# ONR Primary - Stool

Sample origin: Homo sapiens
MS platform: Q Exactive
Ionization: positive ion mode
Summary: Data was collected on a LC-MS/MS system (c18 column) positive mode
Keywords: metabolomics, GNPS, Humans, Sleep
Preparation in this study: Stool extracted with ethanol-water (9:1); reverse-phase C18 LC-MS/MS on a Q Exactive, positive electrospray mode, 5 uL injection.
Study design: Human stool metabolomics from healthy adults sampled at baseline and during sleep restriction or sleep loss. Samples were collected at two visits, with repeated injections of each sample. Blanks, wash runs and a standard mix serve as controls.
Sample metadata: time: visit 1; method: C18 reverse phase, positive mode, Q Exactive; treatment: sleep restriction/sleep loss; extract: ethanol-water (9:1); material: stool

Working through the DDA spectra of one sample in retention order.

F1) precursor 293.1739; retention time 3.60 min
strong (>30%): 293.1737 [C17H25O4+ precursor] 149.0960 [C10H13O+] 125.0959 123.0801 125.0596 [C7H9O2+] 71.0494 [C4H7O+] 163.1116 [C11H15O+] 107.0854 [C8H11+] 127.1115 [C8H15O+] 189.1272 [C13H17O+] 119.0853 [C9H11+] 121.1010 93.0697 [C7H9+]
medium (5-30%): 99.0441 [C5H7O2+] 153.0908 [C9H13O2+] 95.0854 [C7H11+] 275.1974 109.0645 [C7H9O+]
Annotation: Composition C17H25O4+; not identified further.

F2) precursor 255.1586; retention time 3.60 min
strong (>30%): 169.0858 [C9H13O3+ (loss of C5H10O)] 141.0908 [C8H13O2+]
medium (5-30%): 123.0803 151.0752 [C9H11O2+] 209.1533 [C13H21O2+ (loss of CH2O2)] 69.0337 [C4H5O+] 95.0858 [C7H11+] 81.0699 [C6H9+]
weak (<5%): 99.0440 [C5H7O2+] 109.0645 [C7H9O+] 97.0647 [C6H9O+] 197.1328 93.0698 [C7H9+] 71.0493 [C4H7O+] 107.0855 [C8H11+]
Annotation: Composition C14H23O4+; not identified further.

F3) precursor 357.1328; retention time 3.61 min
strong (>30%): 357.1348 [C20H21O6+ precursor] 137.0594 [C8H9O2+] 93.0699 [C7H9+] 151.0389 [C8H7O3+] 149.0596 [C9H9O2+] 99.0441 [C5H7O2+] 107.0490 [C7H7O+]
medium (5-30%): 109.0646 [C7H9O+] 177.0547 [C10H9O3+] 95.0491 [C6H7O+] 123.0803 325.1074 [C19H17O5+ (loss of CH4O)] 95.0854 [C7H11+] 81.0700 [C6H9+] 149.0960 [C10H13O+] 175.0750 [C11H11O2+] 107.0854 [C8H11+] 307.0953 [C19H15O4+ (loss of CH6O2)]
Annotation: Tentative composition C20H21O6+.

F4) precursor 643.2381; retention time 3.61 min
strong (>30%): 167.0700 [C9H11O3+] 417.1535 [C22H25O8+] 181.0492 [C9H9O4+]
medium (5-30%): 173.0596 [C11H9O2+] 233.0809 [C13H13O4+] 205.0842 643.2330 [C33H39O13+ precursor] 235.0965 [C13H15O4+] 387.1414
weak (<5%): 385.1258
Annotation: Likely formula C33H38O13 ([M+H]+, ion C33H39O13+). Class: Furanoid lignans.

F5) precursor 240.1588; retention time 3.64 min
strong (>30%): 222.1487 [C13H20NO2+ (loss of H2O)] 154.1224 [C9H16NO+ (loss of C4H6O2)] 240.1592 [C13H22NO3+ precursor]
medium (5-30%): 194.1533 [C12H20NO+ (loss of CH2O2)] 87.0440 [C4H7O2+] 86.0600 [C4H8NO+] 166.0861 [C9H12NO2+ (loss of C4H10O)] 84.0445 [C4H6NO+] 137.0959 [C9H13O+] 98.0599 [C5H8NO+] 109.1011 [C8H13+] 119.0853 [C9H11+] 223.1518 69.0337 [C4H5O+] 107.0855 [C8H11+] 95.0854 [C7H11+] 125.0959
weak (<5%): 95.0494 [C6H7O+]
Annotation: Composition C13H22NO3+; not identified further.

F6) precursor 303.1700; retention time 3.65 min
strong (>30%): 150.0912 [C9H12NO+] 126.0912 [C7H12NO+] 178.0861 [C10H12NO2+] 108.0807 [C7H10N+] 136.0756 [C8H10NO+]
medium (5-30%): 83.0855 [C6H11+] 275.1750 [C16H23N2O2+ (loss of CO)] 55.0547 [C4H7+] 151.0390 [C8H7O3+] 285.1586 [C17H21N2O2+ (loss of H2O)] 233.1652 [C14H21N2O+ (loss of C3H2O2)] 123.0442 [C7H7O2+] 137.0597 [C8H9O2+] 135.0803 95.0490 [C6H7O+] 109.0647 [C7H9O+] 159.0804 [C11H11O+]
weak (<5%): 121.0645 [C8H9O+]
Annotation: Composition C17H23N2O3+; not identified further.

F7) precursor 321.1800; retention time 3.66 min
strong (>30%): 168.1017 [C9H14NO2+] 150.0912 [C9H12NO+] 108.0806 [C7H10N+] 178.0860 [C10H12NO2+] 126.0912 [C7H12NO+] 275.1747 [C16H23N2O2+ (loss of CH2O2)]
medium (5-30%): 303.1688 196.0965 [C10H14NO3+] 83.0856 [C6H11+] 136.0755 [C8H10NO+] 55.0547 [C4H7+] 233.1650 [C14H21N2O+ (loss of C3H4O3)] 293.1855 [C16H25N2O3+ (loss of CO)] 169.1049
weak (<5%): 261.1598 [C15H21N2O2+ (loss of C2H4O2)] 95.0493 [C6H7O+] 134.0965 [C9H12N+] 149.0965 [C10H13O+]
Annotation: Likely formula C17H24N2O4 ([M+H]+, ion C17H25N2O4+).

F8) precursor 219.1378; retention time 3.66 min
strong (>30%): 219.1375 [C14H19O2+ precursor] 159.1166 [C12H15+ (loss of C2H4O2)] 175.0751 [C11H11O2+ (loss of C3H8)]
medium (5-30%): 131.0853 [C10H11+ (loss of C4H8O2)] 161.0960 [C11H13O+ (loss of C3H6O)] 159.0806 [C11H11O+ (loss of C3H8O)] 201.1274 [C14H17O+ (loss of H2O)] 189.0906 [C12H13O2+ (loss of C2H6)] 191.1065 [C12H15O2+ (loss of C2H4)] 173.1324 [C13H17+ (loss of CH2O2)] 201.0910 145.1009 [C11H13+ (loss of C3H6O2)] 133.1012 [C10H13+ (loss of C4H6O2)] 105.0697 [C8H9+] 177.0905 [C11H13O2+ (loss of C3H6)] 149.0957 [C10H13O+ (loss of C4H6O)] 135.0800 163.0751 [C10H11O2+ (loss of C4H8)]
Annotation: Composition C14H19O2+; not identified further.

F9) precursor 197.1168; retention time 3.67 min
strong (>30%): 123.0802 151.0753 [C9H11O2+ (loss of C2H6O)] 105.0698 [C8H9+ (loss of C3H8O3)]
medium (5-30%): 95.0855 [C7H11+] 137.0594 [C8H9O2+ (loss of C3H8O)] 109.0647 [C7H9O+ (loss of C4H8O2)] 179.1060 [C11H15O2+ (loss of H2O)] 99.0440 [C5H7O2+ (loss of C6H10O)] 137.0958 [C9H13O+ (loss of C2H4O2)] 197.1167 [C11H17O3+ precursor] 155.0850 91.0542 [C7H7+] 151.1113 [C10H15O+ (loss of CH2O2)] 81.0699 [C6H9+] 165.0546 133.1009 [C10H13+ (loss of CH2O2 + H2O)] 182.1094 95.0489 [C6H7O+]
Annotation: Composition C11H17O3+; not identified further.

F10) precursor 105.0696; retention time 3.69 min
strong (>30%): 105.0698 [C8H9+ precursor]
medium (5-30%): 79.0543 [C6H7+ (loss of C2H2)] 103.0541
weak (<5%): 95.0490 53.0390 [C4H5+ (loss of C4H4)]
Annotation: Composition C8H9+; not identified further.

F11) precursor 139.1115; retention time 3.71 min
strong (>30%): 139.1116 [C9H15O+ precursor] 93.0698 [C7H9+ (loss of C2H6O)] 95.0854 [C7H11+ (loss of C2H4O)] 69.0701 [C5H9+ (loss of C4H6O)] 121.1010 81.0699 [C6H9+ (loss of C3H6O)]
medium (5-30%): 97.0647 [C6H9O+ (loss of C3H6)] 79.0543 [C6H7+ (loss of C3H8O)] 83.0492 [C5H7O+ (loss of C4H8)] 67.0545 [C5H7+ (loss of C4H8O)] 55.0547 [C4H7+ (loss of C5H8O)] 125.0231 56.9652 111.0803 [C7H11O+ (loss of C2H4)] 55.0183 [C3H3O+ (loss of C6H12)] 95.0490 [C6H7O+ (loss of C3H8)] 121.0645 69.0337 [C4H5O+ (loss of C5H10)]
Annotation: Composition C9H15O+; not identified further.

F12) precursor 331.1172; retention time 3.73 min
strong (>30%): 331.1172 [C18H19O6+ precursor]
medium (5-30%): 151.0753 [C9H11O2+] 137.0596 [C8H9O2+] 253.0856 [C16H13O3+ (loss of C2H6O3)] 211.0752 [C14H11O2+] 183.0799 [C13H11O+] 225.0909 [C15H13O2+] 271.0959 [C16H15O4+ (loss of C2H4O2)] 165.0699 [C13H9+] 238.0620 [C15H10O3+•] 109.0648 [C7H9O+] 149.0596 [C9H9O2+] 210.0680 [C14H10O2+•] 181.0643 [C13H9O+] 91.0542 [C7H7+] 189.0898 285.1107 161.0598 [C10H9O2+]
Annotation: Composition C18H19O6+; not identified further.

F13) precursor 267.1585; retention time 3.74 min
strong (>30%): 267.1575 [C15H23O4+ precursor] 249.1482 [C15H21O3+ (loss of H2O)] 125.0596 [C7H9O2+] 161.0595 209.1170 [C12H17O3+ (loss of C3H6O)] 167.0701 [C9H11O3+] 99.0439 [C5H7O2+] 107.0853 [C8H11+] 101.0595 [C5H9O2+] 81.0700 [C6H9+] 119.0855 [C9H11+] 191.1067 [C12H15O2+ (loss of C3H8O2)] 181.1220 [C11H17O2+ (loss of C4H6O2)] 93.0697 [C7H9+] 97.0647 [C6H9O+] 123.0802 109.0647 [C7H9O+] 95.0852 [C7H11+]
Annotation: Composition C15H23O4+; not identified further.

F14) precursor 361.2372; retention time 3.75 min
strong (>30%): 167.0701 [C9H11O3+] 361.2360 [C22H33O4+ precursor] 107.0855 [C8H11+] 125.0958 109.0644 [C7H9O+] 95.0855 [C7H11+] 93.0698 [C7H9+] 121.0649 [C8H9O+] 163.1119 [C11H15O+] 145.1017 [C11H13+] 99.0441 [C5H7O2+] 111.0804 [C7H11O+] 149.0960 [C10H13O+] 123.0803 109.1010 [C8H13+] 135.0803 133.1009 [C10H13+] 179.0701 [C10H11O3+]
Annotation: Composition C22H33O4+; not identified further.

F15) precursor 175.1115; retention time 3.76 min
strong (>30%): 175.1117 [C12H15O+ precursor] 119.0854 [C9H11+ (loss of C3H4O)] 133.1010 [C10H13+ (loss of C2H2O)] 105.0698 [C8H9+ (loss of C4H6O)]
medium (5-30%): 147.1167 [C11H15+ (loss of CO)] 157.1011 [C12H13+ (loss of H2O)] 147.0801 [C10H11O+ (loss of C2H4)] 91.0541 [C7H7+ (loss of C5H8O)] 81.0701 [C6H9+ (loss of C6H6O)] 133.0647 [C9H9O+ (loss of C3H6)] 131.0856 [C10H11+ (loss of C2H4O)] 142.0778 [C11H10+•] 129.0697 [C10H9+ (loss of C2H6O)] 145.1007 [C11H13+ (loss of CH2O)] 93.0697 [C7H9+ (loss of C5H6O)] 160.0516 95.0854 [C7H11+ (loss of C5H4O)]
weak (<5%): 160.0884
Annotation: Composition C12H15O+; not identified further.

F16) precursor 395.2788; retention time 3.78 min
strong (>30%): 125.0960 99.0440 [C5H7O2+]
medium (5-30%): 107.0854 [C8H11+] 163.1115 [C11H15O+] 69.0338 [C4H5O+] 127.1114 [C8H15O+] 155.1068 [C9H15O2+] 109.0647 [C7H9O+] 93.0698 [C7H9+] 71.0494 [C4H7O+] 123.0804 149.0962 [C10H13O+] 105.0696 [C8H9+] 95.0855 [C7H11+] 133.1011 [C10H13+] 135.0803 165.0912 [C10H13O2+] 151.1116 [C10H15O+]
Annotation: Composition C23H39O5+; not identified further. This ion alone may not settle the call.

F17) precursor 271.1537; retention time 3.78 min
strong (>30%): 133.1010 [C10H13+] 109.1011 [C8H13+] 151.1116 [C10H15O+] 91.0541 [C7H7+] 107.0854 [C8H11+]
medium (5-30%): 211.0755 183.0804 [C13H11O+ (loss of CH12O4)] 165.0697 81.0699 [C6H9+] 67.0545 [C5H7+] 271.1506 [C14H23O5+ precursor] 105.0697 [C8H9+] 93.0698 [C7H9+] 123.1167 [C9H15+] 57.0339 [C3H5O+] 221.0608 169.1221 [C10H17O2+] 83.0491 [C5H7O+]
Annotation: Composition C14H23O5+; not identified further.

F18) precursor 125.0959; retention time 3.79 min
strong (>30%): 125.0960 69.0337 [C4H5O+ (loss of C4H8)] 84.9597 107.0854 [C8H11+ (loss of H2O)] 97.0647 [C6H9O+ (loss of C2H4)] 83.0492 [C5H7O+ (loss of C3H6)] 79.0543 [C6H7+ (loss of C2H6O)]
medium (5-30%): 55.0547 [C4H7+ (loss of C4H6O)] 81.0699 [C6H9+ (loss of C2H4O)] 102.9701 55.0182 [C3H3O+ (loss of C5H10)] 69.0701 [C5H9+ (loss of C3H4O)] 111.0439 67.0545 [C5H7+ (loss of C3H6O)] 65.0389 [C5H5+ (loss of C3H8O)] 97.1011 [C7H13+ (loss of CO)] 120.9809 110.0361
Annotation: Composition C8H13O+; not identified further. Co-elutes with F14, which gives this ion as a fragment: possibly formed in the source.

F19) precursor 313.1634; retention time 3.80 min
strong (>30%): 151.0388 [C8H7O3+] 125.0596 [C7H9O2+] 125.0959 189.1118 [C9H17O4+] 97.1012 [C7H13+] 169.0858 [C9H13O3+]
medium (5-30%): 97.0647 [C6H9O+] 295.1526 141.0908 [C8H13O2+] 313.1609 [C16H25O6+ precursor] 69.0337 [C4H5O+] 81.0700 [C6H9+] 107.0853 [C8H11+] 83.0855 [C6H11+] 55.0547 [C4H7+] 123.0802 79.0544 [C6H7+] 67.0545 [C5H7+]
Annotation: Composition C16H25O6+; not identified further.

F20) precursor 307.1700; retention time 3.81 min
strong (>30%): 107.0490 [C7H7O+] 131.0490 [C9H7O+] 173.0960 [C12H13O+] 133.0646 [C9H9O+] 159.0804 [C11H11O+] 187.1115 [C13H15O+]
medium (5-30%): 307.1669 [C21H23O2+ precursor] 213.1272 [C15H17O+ (loss of C6H6O)] 147.0803 [C10H11O+] 121.0646 [C8H9O+] 99.0439 [C5H7O2+] 161.0960 [C11H13O+] 163.1112 [C11H15O+] 289.1787 93.0700 [C7H9+] 171.0804 [C12H11O+]
weak (<5%): 123.0804 135.0804
Annotation: Composition C21H23O2+; not identified further.

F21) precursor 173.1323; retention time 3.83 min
strong (>30%): 173.1323 [C13H17+ precursor] 131.0854 [C10H11+ (loss of C3H6)] 145.1010 [C11H13+ (loss of C2H4)]
medium (5-30%): 145.0646 117.0697 [C9H9+ (loss of C4H8)] 158.1088 [C12H14+•] 115.0541 [C9H7+ (loss of C4H10)] 105.0698 [C8H9+ (loss of C5H8)] 143.0855 [C11H11+ (loss of C2H6)] 119.0853 [C9H11+ (loss of C4H6)]
weak (<5%): 91.0540 [C7H7+ (loss of C6H10)] 158.0725 144.0938 81.0700 [C6H9+ (loss of C7H8)] 155.0852 103.0541 [C8H7+ (loss of C5H10)] 129.0697 [C10H9+ (loss of C3H8)] 67.0545 [C5H7+]
Annotation: Composition C13H17+; not identified further.

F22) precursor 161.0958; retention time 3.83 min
strong (>30%): 161.0960 [C11H13O+ precursor] 105.0698 [C8H9+ (loss of C3H4O)] 133.0646 [C9H9O+ (loss of C2H4)]
medium (5-30%): 133.1010 [C10H13+ (loss of CO)] 119.0854 [C9H11+ (loss of C2H2O)] 91.0542 [C7H7+ (loss of C4H6O)] 143.0856 [C11H11+ (loss of H2O)] 115.0540 [C9H7+ (loss of C2H6O)] 103.0542 [C8H7+ (loss of C3H6O)] 146.0721 79.0544 [C6H7+ (loss of C5H6O)]
weak (<5%): 93.0699 [C7H9+ (loss of C4H4O)] 118.0413 128.0618 117.0698 [C9H9+ (loss of C2H4O)] 106.0732
Annotation: Composition C11H13O+; not identified further.

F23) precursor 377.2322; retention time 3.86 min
strong (>30%): 125.0960 127.1115 [C8H15O+] 107.0854 [C8H11+] 149.0960 [C10H13O+] 99.0441 [C5H7O2+] 163.1114 [C11H15O+] 155.1065 [C9H15O2+] 123.0803 93.0699 [C7H9+] 109.0648 [C7H9O+] 145.1011 [C11H13+] 209.1170 [C12H17O3+] 71.0495 [C4H7O+] 119.0856 [C9H11+] 377.2329 [C22H33O5+ precursor] 161.0961 [C11H13O+] 95.0854 [C7H11+] 133.1010 [C10H13+]
Annotation: Tentative composition C22H33O5+.

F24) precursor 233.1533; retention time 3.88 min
strong (>30%): 233.1532 [C15H21O2+ precursor] 175.1117 [C12H15O+ (loss of C3H6O)] 147.1166 [C11H15+ (loss of C4H6O2)] 105.0696 [C8H9+] 145.1011 [C11H13+ (loss of C4H8O2)] 173.1322 [C13H17+ (loss of C2H4O2)] 119.0853 [C9H11+]
medium (5-30%): 215.1433 [C15H19O+ (loss of H2O)] 173.0960 [C12H13O+ (loss of C3H8O)] 159.1168 [C12H15+ (loss of C3H6O2)] 93.0699 [C7H9+] 133.1008 [C10H13+] 131.0855 [C10H11+] 107.0854 [C8H11+] 95.0857 [C7H11+] 191.1429 [C13H19O+ (loss of C2H2O)] 81.0698 [C6H9+] 157.1011 [C12H13+ (loss of C3H8O2)]
Annotation: Composition C15H21O2+; not identified further.

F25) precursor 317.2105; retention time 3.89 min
strong (>30%): 317.2111 [C20H29O3+ precursor] 107.0489 [C7H7O+] 189.1273 [C13H17O+] 161.0958 [C11H13O+] 107.0854 [C8H11+] 173.1321 [C13H17+] 93.0698 [C7H9+] 105.0698 [C8H9+] 121.0645 [C8H9O+] 299.2006 [C20H27O2+ (loss of H2O)] 173.0962 [C12H13O+] 133.1011 [C10H13+] 149.0958 [C10H13O+] 119.0853 [C9H11+] 109.0648 [C7H9O+] 81.0699 [C6H9+] 147.0802 [C10H11O+] 159.1168 [C12H15+]
Annotation: Likely formula C20H28O3 ([M+H]+, ion C20H29O3+).

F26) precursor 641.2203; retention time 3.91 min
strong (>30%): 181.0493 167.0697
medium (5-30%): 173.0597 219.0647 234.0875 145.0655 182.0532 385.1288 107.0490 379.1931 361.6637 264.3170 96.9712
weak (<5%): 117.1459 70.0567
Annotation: No confident match or formula.

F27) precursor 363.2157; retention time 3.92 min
strong (>30%): 99.0441 [C5H7O2+] 249.1463 107.0858 [C8H11+] 123.0804 135.0804 109.0646 [C7H9O+] 149.0956 [C10H13O+] 125.0961 93.0699 [C7H9+] 165.0910 [C10H13O2+] 347.1843 [C20H27O5+ (loss of CH4)] 95.0490 [C6H7O+] 111.0803 [C7H11O+] 137.0958 [C9H13O+] 119.0855 [C9H11+] 95.0856 [C7H11+] 167.1066 [C10H15O2+] 81.0700 [C6H9+]
Annotation: Composition C21H31O5+; not identified further.

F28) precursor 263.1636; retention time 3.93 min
strong (>30%): 263.1629 [C16H23O3+ precursor] 245.1538 [C16H21O2+ (loss of H2O)] 175.1119 [C12H15O+ (loss of C4H8O2)] 93.0697 [C7H9+] 127.1118 [C8H15O+] 135.0802
medium (5-30%): 133.1012 [C10H13+] 147.1164 [C11H15+] 149.0964 [C10H13O+] 157.1016 [C12H13+] 95.0855 [C7H11+] 177.0908 [C11H13O2+ (loss of C5H10O)] 121.0647 [C8H9O+] 159.0806 [C11H11O+] 107.0853 [C8H11+] 95.0491 [C6H7O+] 123.0803 109.0646 [C7H9O+]
Annotation: Composition C16H23O3+; not identified further.

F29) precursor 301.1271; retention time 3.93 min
strong (>30%): 121.0646 [C8H9O+] 93.0698 [C7H9+] 139.0752 [C8H11O2+] 174.1023
medium (5-30%): 181.0643 [C13H9O+] 91.0540 [C7H7+] 107.0490 [C7H7O+] 241.0851 213.0905 226.0621 153.0702 [C12H9+] 97.0283 [C5H5O2+] 95.0488 [C6H7O+] 85.0282 [C4H5O2+] 149.0596 [C9H9O2+] 157.0855 [C8H13O3+] 69.0336 [C4H5O+] 81.0699 [C6H9+]
Annotation: Composition C14H21O7+; not identified further.
